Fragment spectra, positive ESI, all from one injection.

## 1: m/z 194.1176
**DOMINANT (over 30%)** 135.0442 [C8H7O2+],194.1176 [precursor]
**INTERMEDIATE (5 to 30%)** 148.0756 [C9H10NO+],176.1066 [C11H14NO+]
**MINOR (up to 5%)** 100.1122,107.0491 [C7H7O+],120.0811 [C8H10N+],122.0601 [C7H8NO+],134.0958,148.1120,150.0912,151.0627,152.0704,166.0863 [C9H12NO2+],176.0709
-> Composition C11H16NO2+; not identified further. (p = 1.00). tR 1.0 min.

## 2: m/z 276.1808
**DOMINANT (over 30%)** 132.0656 [C5H10NO3+],188.0920 [C8H14NO4+],258.1705 [C13H24NO4+],276.1814 [precursor]
**INTERMEDIATE (5 to 30%)** 86.0602 [C4H8NO+],95.0854 [C7H11+],104.0709 [C4H10NO2+],122.0814 [C4H12NO3+],154.1228 [C9H16NO+],214.1436 [C11H20NO3+],240.1598 [C13H22NO3+]
**MINOR (up to 5%)** 80.0497,84.0447 [C4H6NO+],93.0700,100.1120,116.0706 [C5H10NO2+],126.1280,134.0817,136.1125,137.0964 [C9H13O+],158.0814 [C7H12NO3+],170.0817,172.0973 [C8H14NO3+],172.1334 [C9H18NO2+],186.0771,230.1756
-> Likely formula C13H25NO5 ([M+H]+, ion C13H26NO5+). (p = 0.73). tR 1.0 min.

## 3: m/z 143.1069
**DOMINANT (over 30%)** 85.0650 [C5H9O+],97.1013 [C7H13+],107.0857 [C8H11+],125.0962 [C8H13O+],143.1069 [precursor]
**INTERMEDIATE (5 to 30%)** 79.0545 [C6H7+],81.0702 [C6H9+],83.0494 [C5H7O+],83.0858 [C6H11+],99.0441 [C5H7O2+]
**MINOR (up to 5%)** 97.0650 [C6H9O+],105.0702
-> Likely formula C8H14O2 ([M+H]+, ion C8H15O2+). (p = 0.80). tR 1.0 min.

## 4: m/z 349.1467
**DOMINANT (over 30%)** 349.1472 [precursor]
**INTERMEDIATE (5 to 30%)** 199.0943 [C8H16NaO4+],243.1208 [C10H20NaO5+],287.1467 [C12H24NaO6+]
**MINOR (up to 5%)** 173.0782 [C6H14NaO4+],188.2280,193.8825,213.0741 [C8H14NaO5+],217.1045 [C8H18NaO5+],257.0997 [C10H18NaO6+],267.8623,287.1129,301.1247,303.1426 [C12H24NaO7+],305.1195,331.1354
-> Likely formula C13H26O9 ([M+Na]+, ion C13H26NaO9+). (p = 0.96). tR 1.1 min.
Possible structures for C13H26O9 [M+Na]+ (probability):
O=C(O)OCCOCCOCCOCCOCCOCCO, p=0.16
not listed, p=0.84

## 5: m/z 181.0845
**DOMINANT (over 30%)** 181.0849 [precursor]
**INTERMEDIATE (5 to 30%)** 83.0494 [C5H7O+],93.0700 [C7H9+],95.0493 [C6H7O+],99.0441 [C5H7O2+],107.0857 [C8H11+],121.0649 [C8H9O+],123.0442 [C7H7O2+],135.0806 [C9H11O+],139.0754 [C8H11O2+],141.0547 [C7H9O3+],163.0756 [C10H11O2+]
**MINOR (up to 5%)** 79.0547 [C6H7+],91.0543 [C7H7+],97.0649 [C6H9O+],107.0495 [C7H7O+],109.0648 [C7H9O+],111.0437 [C6H7O2+],111.0806 [C7H11O+],117.0700 [C9H9+],121.1014,123.0804 [C8H11O+],125.0597 [C7H9O2+],137.1156,145.0647 [C10H9O+],153.0911 [C9H13O2+],163.1113,171.0651
-> Composition C10H13O3+; not identified further. (p = 0.91). tR 1.1 min.

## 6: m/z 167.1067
**DOMINANT (over 30%)** 81.0701 [C6H9+],93.0700 [C7H9+],107.0857 [C8H11+],108.0445,109.0650 [C7H9O+],121.0649 [C8H9O+],121.1013 [C9H13+],125.0598 [C7H9O2+],125.0962 [C8H13O+],149.0600,149.0964 [C10H13O+],150.0916,167.1067 [precursor]
**INTERMEDIATE (5 to 30%)** 79.0545 [C6H7+],84.9600,91.0544 [C7H7+],95.0493 [C6H7O+],95.0857 [C7H11+],97.0285 [C5H5O2+],97.0649 [C6H9O+],97.1013 [C7H13+],107.0493 [C7H7O+],111.0804 [C7H11O+],123.0805 [C8H11O+],131.0856 [C10H11+],139.0392,139.0754 [C8H11O2+],149.0238
-> Composition C10H15O2+; not identified further. (p = 1.00). tR 1.1 min.

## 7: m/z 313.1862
**DOMINANT (over 30%)** 83.0494 [C5H7O+],127.0755 [C7H11O2+]
**INTERMEDIATE (5 to 30%)** 87.0442 [C4H7O2+],89.0599 [C4H9O2+],101.0599 [C5H9O2+],115.0755 [C6H11O2+],133.0860 [C6H13O3+],151.0391 [C8H7O3+],313.1874 [precursor]
**MINOR (up to 5%)** 85.0650,145.0861 [C7H13O3+],171.1016,295.1756
-> Likely formula C13H28O8 ([M+H]+, ion C13H29O8+). (p = 0.99). tR 1.1 min.
Possible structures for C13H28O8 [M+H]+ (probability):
pentaerythritol ethoxylate (3/4 EO/OH), OCCOCC(COCCO)(COCCO)COCCO, p=0.17
OCCOCCOCC(CO)(COCCO)COCCO, p=0.05
not listed, p=0.78

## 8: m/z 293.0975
**DOMINANT (over 30%)** 132.0656 [C5H10NO3+],160.0606 [C6H10NO4+]
**INTERMEDIATE (5 to 30%)** 86.0603 [C4H8NO+],88.0394 [C3H6NO2+],114.0551 [C5H8NO2+],293.0976 [precursor]
**MINOR (up to 5%)** 102.0550 [C4H8NO2+],123.0442,159.1019,160.1051
-> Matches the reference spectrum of EDTA. Formula C10H16N2O8, ion [M+H]+, structure O=C(O)CN(CCN(CC(=O)O)CC(=O)O)CC(=O)O. Class: Carboxylic acids and derivatives. tR 1.1 min.

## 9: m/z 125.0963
**DOMINANT (over 30%)** 79.0545 [C6H7+],83.0494 [C5H7O+],97.0649 [C6H9O+],107.0857 [C8H11+],125.0962 [precursor]
**INTERMEDIATE (5 to 30%)** 81.0702 [C6H9+],91.0543 [C7H7+],95.0491 [C6H7O+],97.0285,107.0493
**MINOR (up to 5%)** 81.0337 [C5H5O+],83.0129,83.0858 [C6H11+],95.0856 [C7H11+],96.0682,97.1012 [C7H13+],105.0700,108.0889,109.0648 [C7H9O+],111.0440
-> Composition C8H13O+; not identified further. Class: Organooxygen compounds. May be an in-source fragment. (p = 1.00). tR 1.2 min.

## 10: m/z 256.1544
**DOMINANT (over 30%)** 198.1127 [C10H16NO3+],256.1547 [precursor]
**INTERMEDIATE (5 to 30%)** 94.0653 [C6H8N+]
**MINOR (up to 5%)** 152.1071 [C9H14NO+],238.1440 [C13H20NO3+]
-> Composition C13H22NO4+; not identified further. (p = 0.99). tR 1.2 min.

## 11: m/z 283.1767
**DOMINANT (over 30%)** 83.0494 [C5H7O+]
**INTERMEDIATE (5 to 30%)** 87.0442 [C4H7O2+],89.0599 [C4H9O2+],99.0441 [C5H7O2+],101.0599 [C5H9O2+],113.0598 [C6H9O2+],115.0754 [C6H11O2+],127.0755 [C7H11O2+],141.0911 [C8H13O2+],159.1017
**MINOR (up to 5%)** 85.0650,129.0913,265.1668
-> Likely formula C12H26O7 ([M+H]+, ion C12H27O7+). (p = 0.96). tR 1.2 min.

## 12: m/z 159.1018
**DOMINANT (over 30%)** 89.0235 [C3H5O3+],97.0650 [C6H9O+],99.0442 [C5H7O2+],100.1121,117.0549 [C5H9O3+],128.9510,131.0857,141.0909 [C8H13O2+],159.1018 [precursor]
**INTERMEDIATE (5 to 30%)** 79.0545 [C6H7+],81.0701 [C6H9+],83.0859 [C6H11+],87.0443 [C4H7O2+],88.9686,90.9477,91.0541 [C7H7+],95.0856 [C7H11+],101.0598 [C5H9O2+],113.0233,123.0806 [C8H11O+],125.9607,131.0336,135.9453,137.0177,142.1228,144.0936,146.9616,153.9556
-> Likely formula C8H14O3 ([M+H]+, ion C8H15O3+). (p = 0.92). tR 1.2 min.

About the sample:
Organism listed for the study: Homo sapiens
Acquired on: Q Exactive
Setting: house
Material: surface swab
Extract: ethanol
Title: Homechem LCMS data
